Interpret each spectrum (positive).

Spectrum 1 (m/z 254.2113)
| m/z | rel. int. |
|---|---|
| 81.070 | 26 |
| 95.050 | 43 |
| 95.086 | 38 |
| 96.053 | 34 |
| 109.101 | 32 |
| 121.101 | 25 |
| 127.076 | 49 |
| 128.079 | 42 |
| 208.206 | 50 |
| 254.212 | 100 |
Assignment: Ion formula C15H28NO2+; adduct and structure open. Eluted at 522 s.
Fragment ions: 81.070 C6H9+; 95.050 C6H7O+; 95.086 C7H11+; 109.101 C8H13+; 121.101 C9H13+; 127.076 C7H11O2+; 208.206 C14H26N+ (loss of CH2O2); 254.212 C15H28NO2+ (precursor)

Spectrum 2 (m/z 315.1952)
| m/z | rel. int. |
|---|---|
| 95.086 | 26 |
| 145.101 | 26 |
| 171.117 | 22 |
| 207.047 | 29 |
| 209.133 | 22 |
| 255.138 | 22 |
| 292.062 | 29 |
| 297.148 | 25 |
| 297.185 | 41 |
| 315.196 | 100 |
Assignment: Ion formula C20H27O3+; adduct and structure open. Eluted at 533 s.
Fragment ions: 95.086 C7H11+; 145.101 C11H13+; 171.117 C13H15+; 209.133 C16H17+; 255.138 C17H19O2+ (loss of C3H8O); 297.185 C20H25O2+ (loss of H2O); 315.196 C20H27O3+ (precursor)

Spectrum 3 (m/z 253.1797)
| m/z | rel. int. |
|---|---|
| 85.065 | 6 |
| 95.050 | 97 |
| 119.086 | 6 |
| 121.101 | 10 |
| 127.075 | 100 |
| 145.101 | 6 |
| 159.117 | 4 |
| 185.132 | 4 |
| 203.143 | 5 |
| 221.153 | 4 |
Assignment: Ion formula C15H25O3+; adduct and structure open. Eluted at 524 s.
Fragment ions: 85.065 C5H9O+; 95.050 C6H7O+; 119.086 C9H11+; 121.101 C9H13+; 127.075 C7H11O2+; 159.117 C12H15+ (loss of C3H10O3); 185.132 C14H17+ (loss of CH8O3); 203.143 C14H19O+ (loss of CH6O2); 221.153 C14H21O2+ (loss of CH4O)

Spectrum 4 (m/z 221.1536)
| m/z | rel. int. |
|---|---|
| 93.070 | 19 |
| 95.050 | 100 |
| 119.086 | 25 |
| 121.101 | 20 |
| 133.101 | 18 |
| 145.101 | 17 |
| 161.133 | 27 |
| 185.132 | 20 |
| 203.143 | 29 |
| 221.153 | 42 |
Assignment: Ion formula C14H21O2+; adduct and structure open. Eluted at 514 s.
Fragment ions: 93.070 C7H9+; 95.050 C6H7O+; 119.086 C9H11+; 121.101 C9H13+; 133.101 C10H13+ (loss of C4H8O2); 145.101 C11H13+ (loss of C3H8O2); 161.133 C12H17+ (loss of C2H4O2); 185.132 C14H17+ (loss of 2 H2O); 203.143 C14H19O+ (loss of H2O); 221.153 C14H21O2+ (precursor)

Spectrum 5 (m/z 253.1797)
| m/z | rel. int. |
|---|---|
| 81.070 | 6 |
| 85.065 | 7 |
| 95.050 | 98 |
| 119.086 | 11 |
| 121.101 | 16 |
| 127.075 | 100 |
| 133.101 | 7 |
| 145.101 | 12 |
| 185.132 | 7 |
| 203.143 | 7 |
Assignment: Ion formula C15H25O3+; adduct and structure open. Eluted at 519 s.
Fragment ions: 81.070 C6H9+; 85.065 C5H9O+; 95.050 C6H7O+; 119.086 C9H11+; 121.101 C9H13+; 127.075 C7H11O2+; 133.101 C10H13+; 185.132 C14H17+ (loss of CH8O3); 203.143 C14H19O+ (loss of CH6O2)

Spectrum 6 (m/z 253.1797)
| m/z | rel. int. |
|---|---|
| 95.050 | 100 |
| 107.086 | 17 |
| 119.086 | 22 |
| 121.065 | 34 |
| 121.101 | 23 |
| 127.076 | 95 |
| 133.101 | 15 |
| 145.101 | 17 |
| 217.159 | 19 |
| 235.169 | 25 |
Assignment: Ion C15H25O3+, likely [M+H]+ of C15H24O3; structure open. Eluted at 513 s.
Fragment ions: 95.050 C6H7O+; 107.086 C8H11+; 119.086 C9H11+; 121.065 C8H9O+; 121.101 C9H13+; 127.076 C7H11O2+; 133.101 C10H13+; 217.159 C15H21O+ (loss of 2 H2O); 235.169 C15H23O2+ (loss of H2O)

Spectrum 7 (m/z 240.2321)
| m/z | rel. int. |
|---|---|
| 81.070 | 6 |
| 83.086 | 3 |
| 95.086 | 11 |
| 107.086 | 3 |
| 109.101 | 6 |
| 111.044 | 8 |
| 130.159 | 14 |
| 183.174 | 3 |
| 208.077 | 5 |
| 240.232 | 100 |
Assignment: Ion formula C15H30NO+; adduct and structure open. May be an in-source fragment. Eluted at 517 s.
Fragment ions: 81.070 C6H9+; 83.086 C6H11+; 95.086 C7H11+; 107.086 C8H11+; 109.101 C8H13+; 130.159 C8H20N+; 183.174 C12H23O+ (loss of C3H7N); 240.232 C15H30NO+ (precursor)

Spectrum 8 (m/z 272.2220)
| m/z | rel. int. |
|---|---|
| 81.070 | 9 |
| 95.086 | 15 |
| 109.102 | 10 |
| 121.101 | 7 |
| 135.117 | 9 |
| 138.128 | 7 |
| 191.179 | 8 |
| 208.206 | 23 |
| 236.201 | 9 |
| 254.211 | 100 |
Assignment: Ion C15H30NO3+, likely [M+H]+ of C15H29NO3; structure open. Eluted at 531 s.
Fragment ions: 81.070 C6H9+; 95.086 C7H11+; 109.102 C8H13+; 121.101 C9H13+; 135.117 C10H15+; 138.128 C9H16N+; 191.179 C14H23+ (loss of CH7NO3); 208.206 C14H26N+ (loss of CH2O2 + H2O); 236.201 C15H26NO+ (loss of 2 H2O); 254.211 C15H28NO2+ (loss of H2O)
Chance of each structure for C15H29NO3 [M+H]+: 15-amino-15-oxopentadecanoic acid, NC(=O)CCCCCCCCCCCCCC(=O)O (in silico): 16%; other: 84%

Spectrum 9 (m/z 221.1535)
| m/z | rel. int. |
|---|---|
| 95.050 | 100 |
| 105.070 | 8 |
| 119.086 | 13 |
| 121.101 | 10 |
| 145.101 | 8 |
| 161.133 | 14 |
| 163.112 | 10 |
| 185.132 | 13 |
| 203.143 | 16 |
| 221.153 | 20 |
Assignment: Ion formula C14H21O2+; adduct and structure open. Eluted at 526 s.
Fragment ions: 95.050 C6H7O+; 105.070 C8H9+; 119.086 C9H11+; 121.101 C9H13+; 145.101 C11H13+ (loss of C3H8O2); 161.133 C12H17+ (loss of C2H4O2); 163.112 C11H15O+ (loss of C3H6O); 185.132 C14H17+ (loss of 2 H2O); 203.143 C14H19O+ (loss of H2O); 221.153 C14H21O2+ (precursor)

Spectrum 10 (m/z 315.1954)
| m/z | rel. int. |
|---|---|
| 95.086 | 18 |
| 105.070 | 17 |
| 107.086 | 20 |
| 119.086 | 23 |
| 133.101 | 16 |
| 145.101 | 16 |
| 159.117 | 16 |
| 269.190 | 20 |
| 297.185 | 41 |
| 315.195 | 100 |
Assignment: Ion formula C20H27O3+; adduct and structure open. Eluted at 525 s.
Fragment ions: 95.086 C7H11+; 105.070 C8H9+; 107.086 C8H11+; 119.086 C9H11+; 133.101 C10H13+; 145.101 C11H13+; 159.117 C12H15+; 269.190 C19H25O+ (loss of CH2O2); 297.185 C20H25O2+ (loss of H2O); 315.195 C20H27O3+ (precursor)

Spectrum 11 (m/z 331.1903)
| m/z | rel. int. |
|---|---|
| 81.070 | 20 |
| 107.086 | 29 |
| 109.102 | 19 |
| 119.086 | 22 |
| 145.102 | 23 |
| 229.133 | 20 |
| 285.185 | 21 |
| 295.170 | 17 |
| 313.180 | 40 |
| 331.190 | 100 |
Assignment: Ion formula C20H27O4+; adduct and structure open. Eluted at 514 s.
Fragment ions: 81.070 C6H9+; 107.086 C8H11+; 109.102 C8H13+; 119.086 C9H11+; 145.102 C11H13+; 285.185 C19H25O2+ (loss of CH2O2); 295.170 C20H23O2+ (loss of 2 H2O); 313.180 C20H25O3+ (loss of H2O); 331.190 C20H27O4+ (precursor)

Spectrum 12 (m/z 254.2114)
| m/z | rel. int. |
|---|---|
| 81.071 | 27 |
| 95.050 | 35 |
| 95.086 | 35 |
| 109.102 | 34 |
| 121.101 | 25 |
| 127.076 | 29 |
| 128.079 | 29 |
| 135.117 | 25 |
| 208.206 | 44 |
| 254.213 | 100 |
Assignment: Ion formula C15H28NO2+; adduct and structure open. Eluted at 516 s.
Fragment ions: 81.071 C6H9+; 95.050 C6H7O+; 95.086 C7H11+; 109.102 C8H13+; 121.101 C9H13+; 127.076 C7H11O2+; 135.117 C10H15+; 208.206 C14H26N+ (loss of CH2O2); 254.213 C15H28NO2+ (precursor)

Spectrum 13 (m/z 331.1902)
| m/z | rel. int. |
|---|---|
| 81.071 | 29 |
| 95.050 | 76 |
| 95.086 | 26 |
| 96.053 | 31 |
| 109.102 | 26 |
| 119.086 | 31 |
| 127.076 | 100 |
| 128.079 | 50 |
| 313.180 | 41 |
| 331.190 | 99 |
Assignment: Ion formula C20H27O4+; adduct and structure open. Eluted at 522 s.
Fragment ions: 81.071 C6H9+; 95.050 C6H7O+; 95.086 C7H11+; 109.102 C8H13+; 119.086 C9H11+; 127.076 C7H11O2+; 331.190 C20H27O4+ (precursor)

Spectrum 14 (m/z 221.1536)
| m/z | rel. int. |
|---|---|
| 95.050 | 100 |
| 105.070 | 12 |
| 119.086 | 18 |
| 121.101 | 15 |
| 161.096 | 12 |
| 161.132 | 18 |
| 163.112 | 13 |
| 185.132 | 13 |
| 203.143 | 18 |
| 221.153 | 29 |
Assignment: Ion formula C14H21O2+; adduct and structure open. Eluted at 531 s.
Fragment ions: 95.050 C6H7O+; 105.070 C8H9+; 119.086 C9H11+; 121.101 C9H13+; 161.096 C11H13O+ (loss of C3H8O); 161.132 C12H17+ (loss of C2H4O2); 163.112 C11H15O+ (loss of C3H6O); 185.132 C14H17+ (loss of 2 H2O); 203.143 C14H19O+ (loss of H2O); 221.153 C14H21O2+ (precursor)

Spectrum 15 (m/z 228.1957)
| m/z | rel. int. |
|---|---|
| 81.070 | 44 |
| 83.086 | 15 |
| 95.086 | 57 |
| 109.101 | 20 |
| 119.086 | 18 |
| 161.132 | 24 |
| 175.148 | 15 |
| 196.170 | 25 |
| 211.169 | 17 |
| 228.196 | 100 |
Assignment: Ion C13H26NO2+, likely [M+H]+ of C13H25NO2; structure open. Eluted at 526 s.
Fragment ions: 81.070 C6H9+; 83.086 C6H11+; 95.086 C7H11+; 109.101 C8H13+; 119.086 C9H11+; 161.132 C12H17+ (loss of CH9NO2); 175.148 C13H19+ (loss of 2 H2O + NH3); 196.170 C12H22NO+ (loss of CH4O); 211.169 C13H23O2+ (loss of NH3); 228.196 C13H26NO2+ (precursor)

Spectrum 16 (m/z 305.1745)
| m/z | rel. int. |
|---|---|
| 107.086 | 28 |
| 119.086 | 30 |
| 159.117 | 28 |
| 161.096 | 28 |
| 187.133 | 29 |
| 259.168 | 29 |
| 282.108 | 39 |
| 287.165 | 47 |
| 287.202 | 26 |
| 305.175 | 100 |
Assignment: Ion formula C18H25O4+; adduct and structure open. Eluted at 534 s.
Fragment ions: 107.086 C8H11+; 119.086 C9H11+; 159.117 C12H15+; 161.096 C11H13O+; 187.133 C10H19O3+; 287.165 C18H23O3+ (loss of H2O); 305.175 C18H25O4+ (precursor)

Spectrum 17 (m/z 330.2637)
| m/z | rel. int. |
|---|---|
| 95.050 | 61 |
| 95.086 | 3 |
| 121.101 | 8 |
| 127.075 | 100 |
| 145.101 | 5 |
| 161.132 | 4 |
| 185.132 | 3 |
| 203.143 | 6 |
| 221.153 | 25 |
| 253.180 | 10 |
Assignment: Ion C18H36NO4+, likely [M+NH4]+ of C18H32O4; structure open. Eluted at 523 s.
Fragment ions: 95.050 C6H7O+; 121.101 C9H13+; 127.075 C7H11O2+; 145.101 C11H13+; 161.132 C12H17+; 253.180 C15H25O3+ (loss of C3H11NO)

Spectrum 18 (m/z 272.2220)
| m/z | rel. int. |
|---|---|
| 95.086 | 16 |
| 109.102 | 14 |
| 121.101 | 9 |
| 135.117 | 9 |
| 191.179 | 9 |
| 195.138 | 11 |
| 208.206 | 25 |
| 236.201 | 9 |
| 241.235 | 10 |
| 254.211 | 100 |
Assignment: Ion C15H30NO3+, likely [M+H]+ of C15H29NO3; structure open. Eluted at 518 s.
Fragment ions: 95.086 C7H11+; 109.102 C8H13+; 121.101 C9H13+; 135.117 C10H15+; 191.179 C14H23+ (loss of CH7NO3); 195.138 C12H19O2+ (loss of C3H11NO); 208.206 C14H26N+ (loss of CH2O2 + H2O); 236.201 C15H26NO+ (loss of 2 H2O); 254.211 C15H28NO2+ (loss of H2O)
Chance of each structure for C15H29NO3 [M+H]+: 15-amino-15-oxopentadecanoic acid, NC(=O)CCCCCCCCCCCCCC(=O)O (in silico): 16%; other: 84%

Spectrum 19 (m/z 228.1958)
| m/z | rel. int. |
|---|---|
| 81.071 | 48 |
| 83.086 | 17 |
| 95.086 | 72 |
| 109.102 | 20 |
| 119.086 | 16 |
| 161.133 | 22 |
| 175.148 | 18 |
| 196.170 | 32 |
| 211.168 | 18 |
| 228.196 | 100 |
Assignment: Ion formula C13H26NO2+; adduct and structure open. Eluted at 519 s.
Fragment ions: 81.071 C6H9+; 83.086 C6H11+; 95.086 C7H11+; 109.102 C8H13+; 119.086 C9H11+; 161.133 C12H17+ (loss of CH9NO2); 175.148 C13H19+ (loss of 2 H2O + NH3); 196.170 C12H22NO+ (loss of CH4O); 228.196 C13H26NO2+ (precursor)

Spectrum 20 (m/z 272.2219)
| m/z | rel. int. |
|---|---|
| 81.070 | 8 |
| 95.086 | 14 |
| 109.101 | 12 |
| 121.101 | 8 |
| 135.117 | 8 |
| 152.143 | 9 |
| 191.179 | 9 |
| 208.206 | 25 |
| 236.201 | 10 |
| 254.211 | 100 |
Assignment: Ion C15H30NO3+, likely [M+H]+ of C15H29NO3; structure open. Eluted at 525 s.
Fragment ions: 81.070 C6H9+; 95.086 C7H11+; 109.101 C8H13+; 121.101 C9H13+; 135.117 C10H15+; 152.143 C10H18N+; 191.179 C14H23+ (loss of CH7NO3); 208.206 C14H26N+ (loss of CH2O2 + H2O); 236.201 C15H26NO+ (loss of 2 H2O); 254.211 C15H28NO2+ (loss of H2O)
Chance of each structure for C15H29NO3 [M+H]+: 15-amino-15-oxopentadecanoic acid, NC(=O)CCCCCCCCCCCCCC(=O)O (in silico): 16%; other: 84%

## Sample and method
Source given for the study: environmental samples
MS platform: Q Exactive
Preparation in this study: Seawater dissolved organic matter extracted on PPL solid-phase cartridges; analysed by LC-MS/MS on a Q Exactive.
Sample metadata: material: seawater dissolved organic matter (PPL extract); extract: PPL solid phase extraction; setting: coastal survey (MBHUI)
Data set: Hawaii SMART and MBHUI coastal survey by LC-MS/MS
